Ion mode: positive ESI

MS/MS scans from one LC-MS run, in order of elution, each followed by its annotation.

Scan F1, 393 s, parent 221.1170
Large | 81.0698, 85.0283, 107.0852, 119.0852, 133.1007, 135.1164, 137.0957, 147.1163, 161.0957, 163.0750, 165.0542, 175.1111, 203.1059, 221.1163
Composition C13H17O3+; not identified further.
Peaks: 81.0698 C6H9+; 85.0283 C4H5O2+; 107.0852 C8H11+; 119.0852 C9H11+; 135.1164 C10H15+ loss of C3H2O3; 137.0957 C9H13O+ loss of C4H4O2; 147.1163 C11H15+ loss of C2H2O3; 161.0957 C11H13O+ loss of C2H4O2; 163.0750 C10H11O2+ loss of C3H6O; 165.0542 C9H9O3+ loss of C4H8; 175.1111 C12H15O+ loss of CH2O2; 203.1059 C13H15O2+ loss of H2O; 221.1163 C13H17O3+ (precursor)

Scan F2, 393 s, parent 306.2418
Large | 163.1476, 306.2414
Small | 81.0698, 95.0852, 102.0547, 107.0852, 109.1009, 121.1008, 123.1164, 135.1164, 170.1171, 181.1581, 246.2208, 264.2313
Composition C19H32NO2+; not identified further.
Peaks: 81.0698 C6H9+; 95.0852 C7H11+; 102.0547 C4H8NO2+; 107.0852 C8H11+; 109.1009 C8H13+; 123.1164 C9H15+; 135.1164 C10H15+; 163.1476 C12H19+; 170.1171 C9H16NO2+; 181.1581 C12H21O+; 246.2208 C17H28N+ loss of C2H4O2; 264.2313 C17H30NO+ loss of C2H2O; 306.2414 C19H32NO2+ (precursor)

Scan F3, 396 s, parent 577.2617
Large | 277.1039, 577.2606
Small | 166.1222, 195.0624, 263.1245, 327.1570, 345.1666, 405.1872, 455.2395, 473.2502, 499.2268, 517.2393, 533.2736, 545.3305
Ion C28H42NaO11+, likely [M+Na]+ of C28H42O11; structure open.
Peaks: 195.0624 C8H12NaO4+; 263.1245 C13H20NaO4+; 277.1039 C13H18NaO5+; 345.1666 C18H26NaO5+; 405.1872 C20H30NaO7+; 455.2395 C25H36NaO6+; 517.2393 C26H38NaO9+ loss of C2H4O2; 577.2606 C28H42NaO11+ (precursor)

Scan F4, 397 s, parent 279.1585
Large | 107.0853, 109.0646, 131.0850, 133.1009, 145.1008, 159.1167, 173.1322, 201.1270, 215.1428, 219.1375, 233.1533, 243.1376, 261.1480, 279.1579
Ion C16H23O4+, likely [M+H]+ of C16H22O4; structure open.
Peaks: 107.0853 C8H11+; 109.0646 C7H9O+; 131.0850 C10H11+; 159.1167 C12H15+; 173.1322 C13H17+; 201.1270 C14H17O+ loss of C2H6O3; 215.1428 C15H19O+ loss of CH2O2 + H2O; 219.1375 C14H19O2+ loss of C2H4O2; 233.1533 C15H21O2+ loss of CH2O2; 243.1376 C16H19O2+ loss of 2 H2O; 261.1480 C16H21O3+ loss of H2O; 279.1579 C16H23O4+ (precursor)

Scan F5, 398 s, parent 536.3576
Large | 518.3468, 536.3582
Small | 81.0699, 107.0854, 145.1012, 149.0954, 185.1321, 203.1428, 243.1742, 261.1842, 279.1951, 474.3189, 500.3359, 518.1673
Composition C30H50NO7+; not identified further.
Peaks: 81.0699 C6H9+; 107.0854 C8H11+; 149.0954 C10H13O+; 185.1321 C14H17+; 203.1428 C14H19O+; 243.1742 C17H23O+; 261.1842 C17H25O2+; 279.1951 C17H27O3+; 474.3189 C28H44NO5+ loss of C2H6O2; 500.3359 C30H46NO5+ loss of 2 H2O; 518.3468 C30H48NO6+ loss of H2O; 536.3582 C30H50NO7+ (precursor)

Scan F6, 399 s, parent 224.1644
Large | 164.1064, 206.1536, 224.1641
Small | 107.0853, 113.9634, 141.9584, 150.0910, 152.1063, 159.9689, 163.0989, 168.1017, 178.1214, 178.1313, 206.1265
Ion C13H22NO2+, likely [M+H]+ of C13H21NO2; structure open.
Peaks: 107.0853 C8H11+; 150.0910 C9H12NO+ loss of C4H10O; 152.1063 C9H14NO+ loss of C4H8O; 164.1064 C10H14NO+ loss of C3H8O; 168.1017 C9H14NO2+ loss of C4H8; 178.1214 C11H16NO+ loss of C2H6O; 206.1536 C13H20NO+ loss of H2O; 224.1641 C13H22NO2+ (precursor)

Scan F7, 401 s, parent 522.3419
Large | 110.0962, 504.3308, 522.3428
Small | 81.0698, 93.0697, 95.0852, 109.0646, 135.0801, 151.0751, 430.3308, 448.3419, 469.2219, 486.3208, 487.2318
Composition C29H48NO7+; not identified further.
Peaks: 81.0698 C6H9+; 93.0697 C7H9+; 95.0852 C7H11+; 109.0646 C7H9O+; 110.0962 C7H12N+; 135.0801 C9H11O+; 151.0751 C9H11O2+; 430.3308 C27H44NO3+ loss of C2H4O4; 448.3419 C27H46NO4+ loss of C2H2O3; 486.3208 C29H44NO5+ loss of 2 H2O; 504.3308 C29H46NO6+ loss of H2O; 522.3428 C29H48NO7+ (precursor)

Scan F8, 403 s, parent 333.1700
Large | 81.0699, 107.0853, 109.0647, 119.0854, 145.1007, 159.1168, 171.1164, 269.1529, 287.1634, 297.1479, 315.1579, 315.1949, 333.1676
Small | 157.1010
Composition C19H25O5+; not identified further.
Peaks: 81.0699 C6H9+; 107.0853 C8H11+; 109.0647 C7H9O+; 119.0854 C9H11+; 157.1010 C12H13+; 159.1168 C12H15+; 171.1164 C13H15+; 269.1529 C18H21O2+ loss of CH2O2 + H2O; 287.1634 C18H23O3+ loss of CH2O2; 297.1479 C19H21O3+ loss of 2 H2O; 315.1579 C19H23O4+ loss of H2O; 333.1676 C19H25O5+ (precursor)

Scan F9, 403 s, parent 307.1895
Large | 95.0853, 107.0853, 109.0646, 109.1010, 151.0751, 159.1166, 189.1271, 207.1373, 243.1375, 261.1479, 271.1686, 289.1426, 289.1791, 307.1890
Composition C18H27O4+; not identified further.
Peaks: 95.0853 C7H11+; 107.0853 C8H11+; 109.0646 C7H9O+; 109.1010 C8H13+; 151.0751 C9H11O2+; 159.1166 C12H15+; 189.1271 C13H17O+; 207.1373 C13H19O2+; 243.1375 C16H19O2+ loss of C2H8O2; 261.1479 C16H21O3+ loss of C2H6O; 271.1686 C18H23O2+ loss of 2 H2O; 289.1791 C18H25O3+ loss of H2O; 307.1890 C18H27O4+ (precursor)

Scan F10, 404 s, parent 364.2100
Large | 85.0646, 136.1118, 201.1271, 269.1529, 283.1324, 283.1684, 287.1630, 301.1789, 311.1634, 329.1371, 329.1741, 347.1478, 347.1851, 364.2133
Composition C20H30NO5+; not identified further.
Peaks: 85.0646 C5H9O+; 201.1271 C14H17O+; 269.1529 C18H21O2+ loss of C2H9NO3; 283.1324 C18H19O3+ loss of C2H11NO2; 283.1684 C19H23O2+ loss of CH7NO3; 287.1630 C18H23O3+ loss of C2H7NO2; 301.1789 C19H25O3+ loss of CH5NO2; 311.1634 C20H23O3+ loss of 2 H2O + NH3; 329.1741 C20H25O4+ loss of H2O + NH3; 347.1851 C20H27O5+ loss of NH3; 364.2133 C20H30NO5+ (precursor)

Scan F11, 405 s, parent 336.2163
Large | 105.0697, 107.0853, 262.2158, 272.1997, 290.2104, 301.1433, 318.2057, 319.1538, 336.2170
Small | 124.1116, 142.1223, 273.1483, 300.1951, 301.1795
Composition C19H30NO4+; not identified further.
Peaks: 105.0697 C8H9+; 107.0853 C8H11+; 124.1116 C8H14N+; 142.1223 C8H16NO+; 262.2158 C17H28NO+ loss of C2H2O3; 272.1997 C18H26NO+ loss of CH2O2 + H2O; 273.1483 C17H21O3+ loss of C2H9NO; 290.2104 C18H28NO2+ loss of CH2O2; 300.1951 C19H26NO2+ loss of 2 H2O; 301.1795 C19H25O3+ loss of H2O + NH3; 318.2057 C19H28NO3+ loss of H2O; 336.2170 C19H30NO4+ (precursor)

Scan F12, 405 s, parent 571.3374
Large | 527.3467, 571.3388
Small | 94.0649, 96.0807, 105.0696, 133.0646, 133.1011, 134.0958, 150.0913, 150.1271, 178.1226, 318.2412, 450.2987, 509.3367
Ion C32H47N2O7+, likely [M+H]+ of C32H46N2O7; structure open.
Peaks: 94.0649 C6H8N+; 96.0807 C6H10N+; 105.0696 C8H9+; 133.0646 C9H9O+; 134.0958 C9H12N+; 150.0913 C9H12NO+; 150.1271 C10H16N+; 178.1226 C11H16NO+; 318.2412 C20H32NO2+; 450.2987 C29H40NO3+; 509.3367 C31H45N2O4+ loss of CH2O3; 527.3467 C31H47N2O5+ loss of CO2; 571.3388 C32H47N2O7+ (precursor)

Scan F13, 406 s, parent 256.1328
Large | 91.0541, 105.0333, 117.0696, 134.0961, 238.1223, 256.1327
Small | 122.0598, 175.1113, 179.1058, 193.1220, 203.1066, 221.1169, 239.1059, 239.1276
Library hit: N-Benzoyl-L-phenylalaninol; C16H17NO2; [M+H]+; O=C(NC(CO)Cc1ccccc1)c1ccccc1.
Peaks: 91.0541 C7H7+ benzyl/tropylium; 105.0333 C7H5O+ benzoyl; 117.0696 C9H9+; 122.0598 C7H8NO+ from *NC(=O)c1ccccc1; 134.0961 C9H12N+; 238.1223 C16H16NO+ loss of H2O; 239.1059 C16H15O2+ loss of NH3; 256.1327 C16H18NO2+ (precursor)

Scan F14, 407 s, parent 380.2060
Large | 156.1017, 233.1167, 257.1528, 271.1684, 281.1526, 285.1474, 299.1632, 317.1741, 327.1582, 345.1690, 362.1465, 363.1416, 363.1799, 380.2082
Composition C20H30NO6+; not identified further.
Peaks: 156.1017 C8H14NO2+; 233.1167 C14H17O3+; 257.1528 C17H21O2+; 271.1684 C18H23O2+; 281.1526 C19H21O2+ loss of CH9NO4; 285.1474 C18H21O3+ loss of C2H9NO3; 299.1632 C19H23O3+ loss of CH7NO3; 317.1741 C19H25O4+ loss of CH5NO2; 327.1582 C20H23O4+ loss of 2 H2O + NH3; 345.1690 C20H25O5+ loss of H2O + NH3; 363.1799 C20H27O6+ loss of NH3; 380.2082 C20H30NO6+ (precursor)

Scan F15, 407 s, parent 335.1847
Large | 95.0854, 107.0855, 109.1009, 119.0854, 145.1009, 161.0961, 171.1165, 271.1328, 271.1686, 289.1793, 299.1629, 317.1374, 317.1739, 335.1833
Composition C19H27O5+; not identified further.
Peaks: 95.0854 C7H11+; 107.0855 C8H11+; 109.1009 C8H13+; 119.0854 C9H11+; 161.0961 C11H13O+; 171.1165 C13H15+; 271.1328 C17H19O3+ loss of C2H8O2; 271.1686 C18H23O2+ loss of CH2O2 + H2O; 289.1793 C18H25O3+ loss of CH2O2; 299.1629 C19H23O3+ loss of 2 H2O; 317.1739 C19H25O4+ loss of H2O; 335.1833 C19H27O5+ (precursor)

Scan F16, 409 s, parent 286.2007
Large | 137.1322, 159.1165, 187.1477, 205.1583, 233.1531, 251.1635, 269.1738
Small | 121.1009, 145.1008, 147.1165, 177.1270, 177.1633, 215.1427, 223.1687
Ion C15H28NO4+, likely [M+NH4]+ of C15H24O4; structure open.
Peaks: 137.1322 C10H17+; 147.1165 C11H15+; 159.1165 C12H15+; 177.1270 C12H17O+; 177.1633 C13H21+; 187.1477 C14H19+ loss of CH9NO4; 205.1583 C14H21O+ loss of CH7NO3; 215.1427 C15H19O+ loss of H9NO3; 223.1687 C14H23O2+ loss of CH5NO2; 233.1531 C15H21O2+ loss of 2 H2O + NH3; 251.1635 C15H23O3+ loss of H2O + NH3; 269.1738 C15H25O4+ loss of NH3

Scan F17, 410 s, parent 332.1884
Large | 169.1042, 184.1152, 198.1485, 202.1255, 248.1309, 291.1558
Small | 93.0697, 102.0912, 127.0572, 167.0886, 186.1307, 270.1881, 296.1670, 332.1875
Ion C16H30NO4S+, likely [M+H]+ of C16H29NO4S; structure open.
Peaks: 93.0697 C7H9+; 102.0912 C5H12NO+; 127.0572 C7H11S+; 167.0886 C10H15S+; 169.1042 C10H17S+; 184.1152 C10H18NS+; 186.1307 C10H20NS+; 198.1485 C11H20NO2+; 202.1255 C10H20NOS+; 248.1309 C11H22NO3S+ loss of C5H8O; 270.1881 C15H28NOS+ loss of CH2O3; 296.1670 C16H26NO2S+ loss of 2 H2O; 332.1875 C16H30NO4S+ (precursor)

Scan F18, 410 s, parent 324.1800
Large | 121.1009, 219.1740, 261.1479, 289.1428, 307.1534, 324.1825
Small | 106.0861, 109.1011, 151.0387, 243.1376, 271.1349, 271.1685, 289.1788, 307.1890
Composition C17H26NO5+; not identified further.
Peaks: 109.1011 C8H13+; 151.0387 C8H7O3+; 219.1740 C15H23O+; 243.1376 C16H19O2+ loss of CH7NO3; 261.1479 C16H21O3+ loss of CH5NO2; 289.1428 C17H21O4+ loss of H2O + NH3; 307.1534 C17H23O5+ loss of NH3; 324.1825 C17H26NO5+ (precursor)

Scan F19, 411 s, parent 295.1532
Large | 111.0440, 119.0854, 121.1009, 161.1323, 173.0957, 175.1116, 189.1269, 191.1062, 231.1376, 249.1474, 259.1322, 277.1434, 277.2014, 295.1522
Ion C16H23O5+, likely [M+H]+ of C16H22O5; structure open.
Peaks: 111.0440 C6H7O2+; 119.0854 C9H11+; 161.1323 C12H17+; 173.0957 C12H13O+; 175.1116 C12H15O+; 189.1269 C13H17O+; 191.1062 C12H15O2+; 231.1376 C15H19O2+ loss of CH2O2 + H2O; 249.1474 C15H21O3+ loss of CH2O2; 259.1322 C16H19O3+ loss of 2 H2O; 277.1434 C16H21O4+ loss of H2O; 295.1522 C16H23O5+ (precursor)

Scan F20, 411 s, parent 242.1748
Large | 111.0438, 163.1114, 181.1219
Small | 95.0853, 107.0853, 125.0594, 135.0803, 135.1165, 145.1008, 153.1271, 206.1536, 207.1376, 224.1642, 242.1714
Composition C13H24NO3+; not identified further.
Peaks: 95.0853 C7H11+; 107.0853 C8H11+; 111.0438 C6H7O2+; 125.0594 C7H9O2+; 135.1165 C10H15+; 153.1271 C10H17O+ loss of C3H7NO2; 163.1114 C11H15O+ loss of C2H9NO2; 181.1219 C11H17O2+ loss of C2H7NO; 206.1536 C13H20NO+ loss of 2 H2O; 207.1376 C13H19O2+ loss of H2O + NH3; 224.1642 C13H22NO2+ loss of H2O

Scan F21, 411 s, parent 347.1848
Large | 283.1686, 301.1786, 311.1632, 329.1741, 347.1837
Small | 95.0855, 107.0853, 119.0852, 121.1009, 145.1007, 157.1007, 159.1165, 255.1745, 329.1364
Composition C20H27O5+; not identified further.
Peaks: 95.0855 C7H11+; 107.0853 C8H11+; 119.0852 C9H11+; 157.1007 C12H13+; 159.1165 C12H15+; 255.1745 C18H23O+ loss of C2H4O4; 283.1686 C19H23O2+ loss of CH2O2 + H2O; 301.1786 C19H25O3+ loss of CH2O2; 311.1632 C20H23O3+ loss of 2 H2O; 329.1741 C20H25O4+ loss of H2O; 347.1837 C20H27O5+ (precursor)

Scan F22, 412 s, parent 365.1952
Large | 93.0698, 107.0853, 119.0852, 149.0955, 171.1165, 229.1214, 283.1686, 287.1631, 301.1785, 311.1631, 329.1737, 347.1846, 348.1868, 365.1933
Ion C20H29O6+, likely [M+H]+ of C20H28O6; structure open.
Peaks: 93.0698 C7H9+; 107.0853 C8H11+; 119.0852 C9H11+; 149.0955 C10H13O+; 171.1165 C13H15+; 229.1214 C15H17O2+; 283.1686 C19H23O2+ loss of CH6O4; 287.1631 C18H23O3+ loss of C2H6O3; 301.1785 C19H25O3+ loss of CH2O2 + H2O; 311.1631 C20H23O3+ loss of 3 H2O; 329.1737 C20H25O4+ loss of 2 H2O; 347.1846 C20H27O5+ loss of H2O; 365.1933 C20H29O6+ (precursor)

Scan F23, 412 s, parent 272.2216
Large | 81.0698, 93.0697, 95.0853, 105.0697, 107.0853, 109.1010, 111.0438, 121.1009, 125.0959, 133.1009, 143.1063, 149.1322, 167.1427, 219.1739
Ion C15H30NO3+, likely [M+NH4]+ of C15H26O3; structure open.
Peaks: 81.0698 C6H9+; 93.0697 C7H9+; 95.0853 C7H11+; 105.0697 C8H9+; 107.0853 C8H11+; 109.1010 C8H13+; 111.0438 C6H7O2+; 125.0959 C8H13O+; 143.1063 C8H15O2+; 149.1322 C11H17+; 167.1427 C11H19O+; 219.1739 C15H23O+ loss of 2 H2O + NH3

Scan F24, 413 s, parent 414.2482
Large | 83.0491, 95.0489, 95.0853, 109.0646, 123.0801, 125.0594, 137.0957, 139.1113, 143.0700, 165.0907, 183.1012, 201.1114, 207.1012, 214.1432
Ion C21H36NO7+, likely [M+H]+ of C21H35NO7; structure open.
Peaks: 83.0491 C5H7O+; 95.0489 C6H7O+; 95.0853 C7H11+; 109.0646 C7H9O+; 123.0801 C8H11O+; 125.0594 C7H9O2+; 137.0957 C9H13O+; 139.1113 C9H15O+; 143.0700 C7H11O3+; 165.0907 C10H13O2+; 183.1012 C10H15O3+; 201.1114 C10H17O4+; 207.1012 C12H15O3+; 214.1432 C11H20NO3+

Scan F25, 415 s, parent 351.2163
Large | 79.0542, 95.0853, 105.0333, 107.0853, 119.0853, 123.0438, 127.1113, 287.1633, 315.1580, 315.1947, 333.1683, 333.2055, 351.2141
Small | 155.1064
Composition C20H31O5+; not identified further.
Peaks: 79.0542 C6H7+; 95.0853 C7H11+; 105.0333 C7H5O+; 107.0853 C8H11+; 119.0853 C9H11+; 123.0438 C7H7O2+; 127.1113 C8H15O+; 155.1064 C9H15O2+; 287.1633 C18H23O3+ loss of C2H8O2; 315.1947 C20H27O3+ loss of 2 H2O; 333.2055 C20H29O4+ loss of H2O; 351.2141 C20H31O5+ (precursor)

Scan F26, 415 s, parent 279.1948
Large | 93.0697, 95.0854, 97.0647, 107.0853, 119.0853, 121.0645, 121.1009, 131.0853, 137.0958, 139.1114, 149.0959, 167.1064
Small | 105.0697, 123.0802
Composition C17H27O3+; not identified further.
Peaks: 93.0697 C7H9+; 95.0854 C7H11+; 97.0647 C6H9O+; 105.0697 C8H9+; 107.0853 C8H11+; 119.0853 C9H11+; 121.0645 C8H9O+; 123.0802 C8H11O+; 131.0853 C10H11+; 137.0958 C9H13O+; 139.1114 C9H15O+; 149.0959 C10H13O+; 167.1064 C10H15O2+

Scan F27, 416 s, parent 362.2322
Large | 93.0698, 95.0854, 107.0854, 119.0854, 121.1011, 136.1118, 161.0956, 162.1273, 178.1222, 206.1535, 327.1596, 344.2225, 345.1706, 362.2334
Ion C21H32NO4+, likely [M+H]+ of C21H31NO4; structure open.
Peaks: 93.0698 C7H9+; 95.0854 C7H11+; 107.0854 C8H11+; 119.0854 C9H11+; 136.1118 C9H14N+; 161.0956 C11H13O+; 162.1273 C11H16N+; 178.1222 C11H16NO+; 206.1535 C13H20NO+; 344.2225 C21H30NO3+ loss of H2O; 362.2334 C21H32NO4+ (precursor)

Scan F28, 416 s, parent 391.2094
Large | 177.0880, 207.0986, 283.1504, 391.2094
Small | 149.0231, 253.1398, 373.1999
No annotation.

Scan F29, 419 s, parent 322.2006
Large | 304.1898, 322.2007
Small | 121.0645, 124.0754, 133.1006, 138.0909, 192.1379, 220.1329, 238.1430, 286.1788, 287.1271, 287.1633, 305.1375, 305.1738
Composition C18H28NO4+; not identified further.
Peaks: 121.0645 C8H9O+; 124.0754 C7H10NO+; 138.0909 C8H12NO+; 192.1379 C12H18NO+; 220.1329 C13H18NO2+; 238.1430 C13H20NO3+ loss of C5H8O; 286.1788 C18H24NO2+ loss of 2 H2O; 287.1633 C18H23O3+ loss of H2O + NH3; 304.1898 C18H26NO3+ loss of H2O; 305.1738 C18H25O4+ loss of NH3; 322.2007 C18H28NO4+ (precursor)

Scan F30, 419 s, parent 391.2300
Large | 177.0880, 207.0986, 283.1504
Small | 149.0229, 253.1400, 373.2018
C15H30N6O6, seen as [M+H]+; assigned to Hexa(methoxymethyl)melamine, COCN(COC)c1nc(N(COC)COC)nc(N(COC)COC)n1.
Structure candidates for C15H30N6O6 [M+H]+, most likely first: 0.91 Hexa(methoxymethyl)melamine, COCN(COC)c1nc(N(COC)COC)nc(N(COC)COC)n1; 0.09 not listed
Peaks: 149.0229 C8H5O3+; 177.0880 C7H9N6+; 207.0986 C8H11N6O+

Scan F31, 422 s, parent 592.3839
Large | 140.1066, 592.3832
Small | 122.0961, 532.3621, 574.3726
Composition C33H54NO8+; not identified further.
Peaks: 122.0961 C8H12N+; 140.1066 C8H14NO+; 532.3621 C31H50NO6+ loss of C2H4O2; 574.3726 C33H52NO7+ loss of H2O; 592.3832 C33H54NO8+ (precursor)

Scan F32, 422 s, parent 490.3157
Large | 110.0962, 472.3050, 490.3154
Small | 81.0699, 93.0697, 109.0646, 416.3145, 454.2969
Composition C28H44NO6+; not identified further.
Peaks: 93.0697 C7H9+; 110.0962 C7H12N+; 416.3145 C26H42NO3+ loss of C2H2O3; 472.3050 C28H42NO5+ loss of H2O; 490.3154 C28H44NO6+ (precursor)

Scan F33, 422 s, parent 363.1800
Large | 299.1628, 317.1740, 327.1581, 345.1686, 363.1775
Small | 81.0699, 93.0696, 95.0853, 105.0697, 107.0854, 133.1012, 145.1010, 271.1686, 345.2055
Ion C20H27O6+, likely [M+H]+ of C20H26O6; structure open.
Peaks: 81.0699 C6H9+; 93.0696 C7H9+; 95.0853 C7H11+; 105.0697 C8H9+; 107.0854 C8H11+; 271.1686 C18H23O2+ loss of C2H4O4; 299.1628 C19H23O3+ loss of CH2O2 + H2O; 317.1740 C19H25O4+ loss of CH2O2; 327.1581 C20H23O4+ loss of 2 H2O; 345.1686 C20H25O5+ loss of H2O; 363.1775 C20H27O6+ (precursor)
